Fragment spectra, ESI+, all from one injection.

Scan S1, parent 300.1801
strong (>30%): 236.1645 [C14H22NO2+ (CH2O2 + H2O lost)] 300.1800 [precursor]
medium (5-30%): 86.0964 [C5H12N+] 95.0855 [C7H11+] 119.0857 [C9H11+] 128.0708 [C6H10NO2+] 154.1228 [C9H16NO+] 166.1227 [C10H16NO+] 184.1335 [C10H18NO2+] 237.1680 264.1593 [C15H22NO3+ (2 H2O lost)] 284.1857
weak (<5%): 70.0654 [C4H8N+] 72.0811 [C4H10N+] 74.0967 84.0808 [C5H10N+] 86.0601 89.0597 [C4H9O2+] 95.0491 [C6H7O+] 109.1012 110.0600 111.0442 112.1121 116.0706 130.0864 132.1020 [C6H14NO2+] 133.0860 137.0963 143.1182 146.0812 189.1233 194.1180 196.1334 [C11H18NO2+] 218.1538 [C14H20NO+ (CH6O4 lost)] 238.1065 265.1624
Ion formula C15H26NO5+; adduct and structure open. (p = 0.99). Retention 139 s.

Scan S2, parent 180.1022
strong (>30%): 80.0496 [C5H6N+] 101.0598 [C5H9O2+ (C5H5N lost)] 180.1021 [precursor]
medium (5-30%): 55.0547 [C4H7+] 81.0529 83.0493 [C5H7O+ (C5H7NO lost)] 94.0652 [C6H8N+ (C4H6O2 lost)] 111.9685 120.0809 [C8H10N+ (C2H4O2 lost)] 121.1013 [C9H13+ (CHNO2 lost)] 123.0806 [C8H11O+ (C2H3NO lost)] 150.0915 [C9H12NO+ (CH2O lost)]
weak (<5%): 59.0496 [C3H7O+] 85.0285 93.0698 99.0441 102.0631 105.0336 [C7H5O+ (C3H9NO lost)] 112.9668 129.9792 133.1013 134.0967 135.0806 136.0760 139.9635 152.1069 157.9737 162.0912 163.0753
Ion formula C10H14NO2+; adduct and structure open. (p = 0.99). Retention 141 s.

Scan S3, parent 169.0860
strong (>30%): 81.0700 [C6H9+ (C3H4O3 lost)] 109.0649 [C7H9O+ (C2H4O2 lost)]
medium (5-30%): 79.0544 [C6H7+ (C3H6O3 lost)] 110.0683 111.0442 [C6H7O2+ (C3H6O lost)] 123.0806 [C8H11O+ (CH2O2 lost)]
weak (<5%): 82.0734 124.0840 127.0756 [C7H11O2+ (C2H2O lost)] 169.0861 [precursor]
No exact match. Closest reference: 4-hydroxy-3-methylbenzoic acid, Cc1cc(C(=O)O)ccc1O ([M+H]+ 153.0546), shifted by +16.0313 (+CH4). That gives C9H12O3 ([M+H]+). The link is tentative. Retention 143 s.

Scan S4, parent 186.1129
strong (>30%): 109.0649 [C7H9O+ (C2H7NO2 lost)] 123.0806 [C8H11O+ (CH5NO2 lost)]
medium (5-30%): 79.0544 [C6H7+] 81.0700 [C6H9+] 95.0855 [C7H11+ (C2H5NO3 lost)] 105.0700 [C8H9+ (CH7NO3 lost)] 110.0683 111.0442 [C6H7O2+ (C3H9NO lost)] 111.0806 [C7H11O+ (C2H5NO2 lost)] 125.0963 [C8H13O+ (CH3NO2 lost)] 141.0913 [C8H13O2+ (CH3NO lost)] 151.0755 [C9H11O2+ (H2O + NH3 lost)] 153.0912 169.0860 [C9H13O3+ (NH3 lost)]
weak (<5%): 69.0702 83.0856 85.0285 93.0699 105.9349 107.0856 109.1013 124.0841 126.0553 135.0807 138.0917 163.9403 168.1022 170.1176 171.1016 186.1123 [precursor]
Likely formula C9H12O3 ([M+NH4]+, ion C9H16NO3+). (p = 0.92). Retention 144 s.
Candidates for C9H12O3 [M+NH4]+, with the chance of each: 3-methyl-2-(3-oxobutyl)-2H-furan-5-one, CC(=O)CCC1OC(=O)C=C1C, p=7%; 3,5-dimethyl-5-(2-oxopropyl)furan-2-one, CC(=O)CC1(C)C=C(C)C(=O)O1, p=3%; other, p=90%

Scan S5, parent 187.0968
strong (>30%): 95.0855 [C7H11+ (C2H4O4 lost)] 111.0805 [C7H11O+ (C2H4O3 lost)] 123.0806 [C8H11O+ (CH2O2 + H2O lost)]
medium (5-30%): 79.0544 [C6H7+] 81.0700 [C6H9+] 83.0856 [C6H11+] 93.0699 [C7H9+ (C2H6O4 lost)] 105.0700 [C8H9+ (CH6O4 lost)] 107.0856 [C8H11+ (CH4O4 lost)] 109.0649 [C7H9O+ (C2H6O3 lost)] 124.0840 125.0963 [C8H13O+ (CH2O3 lost)] 141.0913 [C8H13O2+ (CH2O2 lost)] 151.0755 [C9H11O2+ (2 H2O lost)] 153.0911 169.0860 [C9H13O3+ (H2O lost)] 171.1016 187.0968 [precursor]
weak (<5%): 55.0547 [C4H7+] 69.0702 [C5H9+] 82.0734 96.0889 109.1013 [C8H13+ (CH2O4 lost)]
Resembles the [M+H]+ spectrum of Azelaic acid (O=C(O)CCCCCCCC(=O)O, m/z 189.1121); the precursor differs by -H2. Formula C9H14O4, [M+H]+. The link is tentative. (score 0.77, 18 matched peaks). Retention 145 s.

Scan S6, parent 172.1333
strong (>30%): 137.0964 [C9H13O+ (H2O + NH3 lost)] 154.1228 [C9H16NO+ (H2O lost)] 172.1333 [precursor]
medium (5-30%): 86.0965 [C5H12N+ (C4H6O2 lost)] 93.0699 [C7H9+ (C2H9NO2 lost)] 95.0855 [C7H11+ (C2H7NO2 lost)] 100.1121 [C6H14N+ (C3H4O2 lost)] 109.1013 [C8H13+ (CH5NO2 lost)] 111.0806 [C7H11O+ (C2H7NO lost)] 119.0857 [C9H11+ (2 H2O + NH3 lost)] 125.0964 [C8H13O+ (CH5NO lost)] 155.1067 [C9H15O2+ (NH3 lost)] 155.1261
weak (<5%): 55.0183 [C3H3O+] 55.0547 67.0545 [C5H7+] 69.0702 81.0701 83.0857 [C6H11+ (C3H7NO2 lost)] 91.0542 97.0648 99.0440 107.0856 [C8H11+ (CH7NO2 lost)] 108.0890 112.0839 122.0195 126.0996 128.1070 130.9668 132.1022 138.0998 148.9771 150.0143 153.0911 156.1020
Ion formula C9H18NO2+; adduct and structure open. (p = 1.00). Retention 148 s.

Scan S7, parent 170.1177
strong (>30%): 55.0547 [C4H7+] 83.0856 [C6H11+ (C3H5NO2 lost)] 93.0699 [C7H9+ (C2H7NO2 lost)] 95.0855 [C7H11+ (C2H5NO2 lost)] 107.0856 [C8H11+ (CH5NO2 lost)] 110.0602 [C6H8NO+ (C3H8O lost)] 110.0965 [C7H12N+ (C2H4O2 lost)] 111.0805 [C7H11O+ (C2H5NO lost)] 125.0963 [C8H13O+ (CH3NO lost)] 137.0964 138.0916 [C8H12NO+ (CH4O lost)] 154.1227 170.1176 [precursor]
medium (5-30%): 67.0546 [C5H7+] 69.0702 [C5H9+] 71.0494 [C4H7O+ (C5H9NO lost)] 79.0544 [C6H7+ (C3H9NO2 lost)] 81.0700 [C6H9+ (C3H7NO2 lost)] 82.0653 [C5H8N+ (C4H8O2 lost)] 85.0649 [C5H9O+ (C4H7NO lost)] 96.0444 [C5H6NO+ (C4H10O lost)] 97.0649 [C6H9O+ (C3H7NO lost)] 97.1012 [C7H13+ (C2H3NO2 lost)] 99.0441 [C5H7O2+ (C4H9N lost)] 100.1121 [C6H14N+ (C3H2O2 lost)] 109.0649 [C7H9O+ (C2H7NO lost)] 109.1013 [C8H13+ (CH3NO2 lost)] 113.0961 [C7H13O+ (C2H3NO lost)] 123.0806 [C8H11O+ (CH5NO lost)] 124.1123 [C8H14N+ (CH2O2 lost)] 127.1119 [C8H15O+ (HNCO lost)] 130.9668 135.0807 [C9H11O+ (H2O + NH3 lost)] 140.1073 [C8H14NO+ (CH2O lost)] 148.9772 153.0911 [C9H13O2+ (NH3 lost)]
Ion formula C9H16NO2+; adduct and structure open. (p = 1.00). Retention 152 s.

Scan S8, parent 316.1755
strong (>30%): 154.1227 [C9H16NO+] 166.1227 [C10H16NO+] 196.1336 [C11H18NO2+] 220.1331 [C13H18NO2+ (C2H8O4 lost)]
medium (5-30%): 97.0284 [C5H5O2+] 155.1260 167.1260 197.1370 221.1366 250.1437 [C14H20NO3+ (CH6O3 lost)] 262.1437 [C15H20NO3+ (3 H2O lost)] 280.1542 [C15H22NO4+ (2 H2O lost)] 298.1648 [C15H24NO5+ (H2O lost)] 316.1754 [precursor]
weak (<5%): 232.1332 263.1472 281.1576
Ion formula C15H26NO6+; adduct and structure open. (p = 0.95). Retention 154 s.

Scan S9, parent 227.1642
strong (>30%): 71.0494 [C4H7O+] 99.0441 [C5H7O2+] 99.0805 109.1013 [C8H13+] 121.1014 [C9H13+] 123.0806 [C8H11O+] 133.1015 [C10H13+ (C3H10O3 lost)] 151.1119 [C10H15O+ (C3H8O2 lost)] 209.1539 [C13H21O2+ (H2O lost)]
medium (5-30%): 81.0700 [C6H9+] 85.0649 [C5H9O+] 93.0699 [C7H9+] 95.0856 [C7H11+] 101.0598 [C5H9O2+] 105.0700 [C8H9+] 107.0856 [C8H11+] 109.0649 [C7H9O+] 111.0806 [C7H11O+] 119.0857 [C9H11+] 125.0964 127.0755 [C7H11O2+] 127.1120 [C8H15O+] 135.0807 147.1170 [C11H15+ (C2H8O3 lost)] 149.0963 [C10H13O+ (C3H10O2 lost)] 149.1326 [C11H17+ (C2H6O3 lost)] 155.0703 163.1116 [C11H15O+ (C2H8O2 lost)] 166.0864 167.1066 173.1326 [C13H17+ (3 H2O lost)] 181.0498 182.1181 191.1068 191.1433 [C13H19O+ (2 H2O lost)] 194.1181
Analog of 7-methylidene-10-oxo-4-propan-2-ylundec-5-enoic acid (C=C(C=CC(CCC(=O)O)C(C)C)CCC(C)=O); mass difference -26.0157, -C2H2. So [M+H]+ of C13H22O3. The scaffold is a hypothesis. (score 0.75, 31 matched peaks). Retention 164 s.

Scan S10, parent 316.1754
strong (>30%): 166.1227 [C10H16NO+] 250.1436 [C14H20NO3+ (CH6O3 lost)] 262.1436 [C15H20NO3+ (3 H2O lost)] 280.1542 [C15H22NO4+ (2 H2O lost)] 298.1647 [C15H24NO5+ (H2O lost)]
medium (5-30%): 97.0284 [C5H5O2+] 154.1227 [C9H16NO+] 167.1260 251.1471 263.1471 281.1576 299.1682
weak (<5%): 109.0285 155.1260 196.1336 270.1699 [C14H24NO4+ (CH2O2 lost)]
Likely formula C15H25NO6 ([M+H]+, ion C15H26NO6+). (p = 0.86). Retention 164 s.
Candidates for C15H25NO6 [M+H]+, with the chance of each: O=C(CN1CC2(CCCCC2)CC1=O)C(O)C(O)C(O)CO (in silico), p=15%; other, p=85%

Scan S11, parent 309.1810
strong (>30%): 309.1809 [precursor]
medium (5-30%): 83.0604 [C4H7N2+] 95.0603 [C5H7N2+] 95.0855 [C7H11+] 99.0441 [C5H7O2+] 109.1013 [C8H13+] 119.0856 [C9H11+] 137.0600 [C8H9O2+] 137.0712 [C7H9N2O+] 137.0964 [C9H13O+] 154.1226 [C9H16NO+] 155.0815 [C7H11N2O2+] 155.1068 [C9H15O2+] 166.1227 [C10H16NO+] 172.1332 [C9H18NO2+] 277.1909 291.1701 [C16H23N2O3+ (H2O lost)]
weak (<5%): 83.0492 [C5H7O+] 86.0965 [C5H12N+] 93.0699 [C7H9+] 99.0805 [C6H11O+] 107.0856 [C8H11+] 109.0649 [C7H9O+] 123.0806 [C8H11O+] 125.0964 [C8H13O+] 127.1120 [C8H15O+] 136.0759 [C8H10NO+] 138.0915 [C8H12NO+] 173.1174 [C9H17O3+] 208.1332 [C12H18NO2+] 259.1803 264.1595 [C15H22NO3+ (CH3NO lost)] 275.1499 278.1943 291.2067 293.1502 [C15H21N2O4+ (CH4 lost)]
Likely formula C16H24N2O4 ([M+H]+, ion C16H25N2O4+). (p = 0.84). Retention 164 s.

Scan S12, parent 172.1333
strong (>30%): 137.0964 [C9H13O+ (H2O + NH3 lost)] 154.1227 [C9H16NO+ (H2O lost)] 172.1333 [precursor]
medium (5-30%): 95.0855 [C7H11+ (C2H7NO2 lost)] 100.1121 109.1013 [C8H13+ (CH5NO2 lost)] 119.0857 [C9H11+ (2 H2O + NH3 lost)] 155.0703 155.1067 [C9H15O2+ (NH3 lost)] 155.1260
weak (<5%): 55.0183 [C3H3O+] 55.0547 67.0546 [C5H7+] 83.0856 91.0543 [C7H7+ (C2H11NO2 lost)] 93.0699 [C7H9+ (C2H9NO2 lost)] 101.0597 111.0442 111.0805 125.0963 128.1436 130.9666 138.0997 148.9771 150.0143
Level 3: C9H17NO2 | [M+H]+ | gabapentin or isomer | NCC1(CC(=O)O)CCCCC1. Compound class: Carboxylic acids and derivatives. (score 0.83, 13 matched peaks). Retention 168 s.

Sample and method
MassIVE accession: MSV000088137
